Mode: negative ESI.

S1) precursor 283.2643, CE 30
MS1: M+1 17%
57.035 1 C3H5O-
83.050 1 C5H7O-
99.045 1 C5H7O2-
239.165 1
283.264 100 C18H35O2- (precursor)
Ion formula C18H35O2-; adduct and structure open. Possibly formed in the source. Estimated probability 0.96. Eluted at 13.8 min.

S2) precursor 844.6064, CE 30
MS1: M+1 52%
168.044 6 C4H11NO4P-
224.070 4
267.233 100 C17H31O2-
268.237 6
279.232 8 C18H31O2-
281.249 54 C18H33O2-
282.252 4
283.264 21 C18H35O2-
295.264 87 C19H35O2-
296.269 6
492.309 4 C24H47NO7P-
520.339 4
770.571 42 C43H81NO8P-
771.575 7
PC 36:2, C44H84NO8P, [M+CH3COO]-; phosphatidylcholine by its class-specific fragments. Eluted at 13.8 min.

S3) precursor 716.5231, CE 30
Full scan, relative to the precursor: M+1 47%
140.011 6 C2H7NO4P-
196.039 4
241.217 21 C15H29O2-
255.233 50 C16H31O2-
267.196 2
267.233 58 C17H31O2-
268.237 4
269.248 22 C17H33O2-
281.249 100 C18H33O2-
282.253 5
295.264 18 C19H35O2-
452.281 4
466.295 2
716.523 18 C39H75NO8P- (precursor)
[M-H]- of PE 34:1, C39H76NO8P (rule-based lipid annotation). Sum composition; the individual chains are not resolved. Eluted at 13.8 min.

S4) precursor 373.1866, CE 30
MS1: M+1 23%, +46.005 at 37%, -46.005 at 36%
57.035 22 C3H5O-
59.014 100 C2H3O2-
87.009 31 C3H3O3-
113.061 13 C6H9O2-
143.883 15
198.060 15
Ion formula C18H29O8-; adduct and structure open. Estimated probability 0.98. Eluted at 13.8 min.

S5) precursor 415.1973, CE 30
57.035 22 C3H5O-
59.014 100 C2H3O2-
87.009 47 C3H3O3-
87.911 25
252.874 21
292.231 20
Ion formula C20H31O9-; adduct and structure open. Estimated probability 0.96. Eluted at 13.8 min.

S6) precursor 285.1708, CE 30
59.014 100 C2H3O2-
87.009 44 C3H3O3-
285.171 52 C15H25O5- (precursor)
Ion formula C15H25O5-; adduct and structure open. Estimated probability 0.93. Eluted at 13.8 min.

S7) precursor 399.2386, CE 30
59.014 100 C2H3O2-
87.009 41 C3H3O3-
113.061 36 C6H9O2-
183.033 38
349.664 35
Ion formula C21H35O7-; adduct and structure open. Estimated probability 0.93. Eluted at 13.8 min.

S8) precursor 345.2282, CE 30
57.075 14
59.014 100 C2H3O2-
87.009 34 C3H3O3-
96.904 15
129.057 17 C6H9O3-
Ion formula C18H33O6-; adduct and structure open. Estimated probability 0.97. Eluted at 13.8 min.

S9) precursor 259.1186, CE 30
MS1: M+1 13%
57.035 22 C3H5O-
59.014 70 C2H3O2-
73.030 33 C3H5O2-
87.009 90 C3H3O3-
99.045 21 C5H7O2-
101.989 14
111.082 19 C7H11O-
132.948 13
143.071 18 C7H11O3-
185.081 17 C9H13O4-
259.119 100 C12H19O6- (precursor)
Ion formula C12H19O6-; adduct and structure open. Estimated probability 1.00. Eluted at 13.8 min.

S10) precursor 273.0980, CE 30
57.034 22 C3H5O-
59.014 100 C2H3O2-
87.009 51 C3H3O3-
99.044 17 C5H7O2-
169.088 23 C9H13O3-
213.078 76 C10H13O5-
273.097 61 C12H17O7- (precursor)
Ion formula C12H17O7-; adduct and structure open. Estimated probability 0.99. Eluted at 13.8 min.

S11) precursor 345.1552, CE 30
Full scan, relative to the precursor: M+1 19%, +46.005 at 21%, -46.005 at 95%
57.035 38 C3H5O-
59.014 100 C2H3O2-
60.972 18
87.009 42 C3H3O3-
113.061 34 C6H9O2-
249.785 17
345.156 21 C16H25O8- (precursor)
Ion formula C16H25O8-; adduct and structure open. Estimated probability 0.97. Eluted at 13.8 min.

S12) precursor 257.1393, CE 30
87.009 32 C3H3O3-
113.062 23 C6H9O2-
153.092 41 C9H13O2-
155.072 25 C8H11O3-
213.151 25 C12H21O3-
239.093 31
257.141 100 C13H21O5- (precursor)
Ion formula C13H21O5-; adduct and structure open. Estimated probability 0.93. Eluted at 13.8 min.

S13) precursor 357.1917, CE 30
59.014 100 C2H3O2-
87.009 33 C3H3O3-
97.066 32 C6H9O-
113.061 41 C6H9O2-
127.040 25 C6H7O3-
135.169 27
137.856 26
143.072 42 C7H11O3-
184.028 24
301.842 27
357.190 62 C18H29O7- (precursor)
Ion formula C18H29O7-; adduct and structure open. Estimated probability 0.99. Eluted at 13.8 min.

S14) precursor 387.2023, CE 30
59.014 100 C2H3O2-
73.029 14 C3H5O2-
87.009 15 C3H3O3-
251.909 19
387.203 47 C19H31O8- (precursor)
Ion formula C19H31O8-; adduct and structure open. Estimated probability 0.99. Eluted at 13.8 min.

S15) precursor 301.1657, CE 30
59.014 100 C2H3O2-
87.009 30 C3H3O3-
87.045 33 C4H7O2-
98.096 21
99.045 28 C5H7O2-
167.894 21
181.008 21
301.166 35 C15H25O6- (precursor)
Ion formula C15H25O6-; adduct and structure open. Estimated probability 0.99. Eluted at 13.8 min.

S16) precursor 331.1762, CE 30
59.014 100 C2H3O2-
87.009 15 C3H3O3-
113.061 10 C6H9O2-
147.162 8
183.102 9 C10H15O3-
237.887 7
271.120 22
331.176 14 C16H27O7- (precursor)
Ion formula C16H27O7-; adduct and structure open. Estimated probability 0.98. Eluted at 13.8 min.

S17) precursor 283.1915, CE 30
57.035 52 C3H5O-
59.014 30 C2H3O2-
83.050 33 C5H7O-
239.201 28 C15H27O2-
283.195 100
Ion formula C16H27O4-; adduct and structure open. Estimated probability 0.99. Eluted at 13.8 min.

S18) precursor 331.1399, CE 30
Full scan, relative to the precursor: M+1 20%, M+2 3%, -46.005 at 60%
59.014 100 C2H3O2-
87.009 8 C3H3O3-
271.120 14 C13H19O6-
Ion formula C15H23O8-; adduct and structure open. Estimated probability 0.99. Eluted at 13.8 min.

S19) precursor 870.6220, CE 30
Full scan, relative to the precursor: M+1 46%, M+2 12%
168.043 7 C4H11NO4P-
195.040 6
263.745 6
279.233 100 C18H31O2-
281.249 45 C18H33O2-
307.265 55 C20H35O2-
309.280 60 C20H37O2-
562.584 5
703.007 6
796.591 40
797.582 10
phosphatidylcholine; PC 38:3; C46H86NO8P; [M+CH3COO]-. Sum composition; the individual chains are not resolved. Eluted at 13.8 min.

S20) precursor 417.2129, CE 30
52.896 9
59.014 100 C2H3O2-
87.009 9 C3H3O3-
99.045 11 C5H7O2-
143.071 12 C7H11O3-
244.878 8
Ion formula C20H33O9-; adduct and structure open. Estimated probability 0.97. Eluted at 13.8 min.

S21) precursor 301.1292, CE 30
57.035 20 C3H5O-
59.014 100 C2H3O2-
87.009 35 C3H3O3-
113.061 19 C6H9O2-
301.130 24 C14H21O7- (precursor)
Ion formula C14H21O7-; adduct and structure open. Estimated probability 0.98. Eluted at 13.8 min.

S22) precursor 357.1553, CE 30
59.014 100 C2H3O2-
87.009 52 C3H3O3-
95.953 18
113.061 19 C6H9O2-
143.072 46 C7H11O3-
Ion formula C17H25O8-; adduct and structure open. Estimated probability 0.90. Eluted at 13.8 min.

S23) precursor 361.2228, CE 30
57.034 23 C3H5O-
59.014 100 C2H3O2-
62.021 15
87.009 21 C3H3O3-
99.045 19 C5H7O2-
122.003 15
163.949 15
Ion formula C18H33O7-; adduct and structure open. Estimated probability 0.99. Eluted at 13.8 min.

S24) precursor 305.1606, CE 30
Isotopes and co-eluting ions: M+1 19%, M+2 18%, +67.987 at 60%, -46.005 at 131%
59.014 100 C2H3O2-
97.066 24 C6H9O-
113.061 35 C6H9O2-
175.818 18
231.936 18
297.055 19
Ion formula C14H25O7-; adduct and structure open. Estimated probability 0.97. Eluted at 13.8 min.

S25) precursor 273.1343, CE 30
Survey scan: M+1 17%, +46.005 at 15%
57.035 27 C3H5O-
59.014 100 C2H3O2-
73.029 21 C3H5O2-
87.009 39 C3H3O3-
87.046 21 C4H7O2-
92.008 18
97.066 16 C6H9O-
169.087 18 C9H13O3-
213.076 94 C10H13O5-
273.135 89 C13H21O6- (precursor)
Ion formula C13H21O6-; adduct and structure open. Estimated probability 1.00. Eluted at 13.9 min.

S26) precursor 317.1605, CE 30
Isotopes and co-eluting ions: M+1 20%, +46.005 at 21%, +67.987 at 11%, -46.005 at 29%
57.035 26 C3H5O-
59.014 100 C2H3O2-
87.009 44 C3H3O3-
97.067 15 C6H9O-
99.045 66 C5H7O2-
103.031 14
113.060 19 C6H9O2-
150.022 18
197.203 14
257.141 16
317.160 27 C15H25O7- (precursor)
Ion formula C15H25O7-; adduct and structure open. Estimated probability 0.92. Eluted at 13.9 min.

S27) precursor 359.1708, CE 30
50.900 10
57.035 9 C3H5O-
59.014 100 C2H3O2-
87.009 10 C3H3O3-
99.999 9
122.074 9
123.885 9
281.145 8
309.057 8
Ion formula C17H27O8-; adduct and structure open. Estimated probability 0.99. Eluted at 13.9 min.

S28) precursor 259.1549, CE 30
59.014 58 C2H3O2-
74.101 11
87.009 100 C3H3O3-
97.066 13 C6H9O-
99.045 16 C5H7O2-
143.071 16 C7H11O3-
163.809 13
259.156 42 C13H23O5- (precursor)
Ion formula C13H23O5-; adduct and structure open. Estimated probability 1.00. Eluted at 13.9 min.

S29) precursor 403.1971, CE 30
57.034 19 C3H5O-
59.014 100 C2H3O2-
97.066 20 C6H9O-
113.061 16 C6H9O2-
170.972 13
329.998 14
348.885 12
Ion formula C19H31O9-; adduct and structure open. Estimated probability 0.99. Eluted at 13.9 min.

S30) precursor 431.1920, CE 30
57.034 19 C3H5O-
59.014 100 C2H3O2-
87.009 49 C3H3O3-
115.010 17
143.072 24 C7H11O3-
279.163 19
Ion formula C20H31O10-; adduct and structure open. Estimated probability 0.95. Eluted at 13.9 min.

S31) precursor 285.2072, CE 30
59.014 78 C2H3O2-
87.009 31 C3H3O3-
267.194 34
285.207 100 C16H29O4- (precursor)
Ion formula C16H29O4-; adduct and structure open. Estimated probability 1.00. Eluted at 13.9 min.

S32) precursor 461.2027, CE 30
55.025 11
59.014 100 C2H3O2-
97.066 17 C6H9O-
99.045 15 C5H7O2-
113.061 24 C6H9O2-
163.955 11
Ion formula C21H33O11-; adduct and structure open. Estimated probability 0.99. Eluted at 13.9 min.

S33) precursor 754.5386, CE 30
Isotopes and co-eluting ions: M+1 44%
140.011 4
196.038 3
279.233 100 C18H31O2-
280.237 5
295.264 32 C19H35O2-
305.248 2
492.311 4 C24H47NO7P-
754.540 9 C42H77NO8P- (precursor)
Head-group and chain ions give phosphatidylethanolamine: PE 18:2_19:1, C42H78NO8P, [M-H]-. Eluted at 13.9 min.

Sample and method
Source: Caenorhabditis elegans
Mass spectrometer: Thermo Orbitrap ID-X Tribrid
Preparation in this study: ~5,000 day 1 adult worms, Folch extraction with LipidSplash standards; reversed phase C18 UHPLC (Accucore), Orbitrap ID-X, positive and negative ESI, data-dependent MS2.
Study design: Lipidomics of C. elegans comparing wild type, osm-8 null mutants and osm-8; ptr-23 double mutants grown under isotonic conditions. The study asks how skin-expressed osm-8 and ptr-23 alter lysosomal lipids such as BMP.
Genotype: osm-8(dr170) mutant
Material: whole worms (day 1 adults)
Time: day 1 adult
Method: negative mode lipidomics, C18
Medium: NGM plates with OP50, 51 mM NaCl
Project: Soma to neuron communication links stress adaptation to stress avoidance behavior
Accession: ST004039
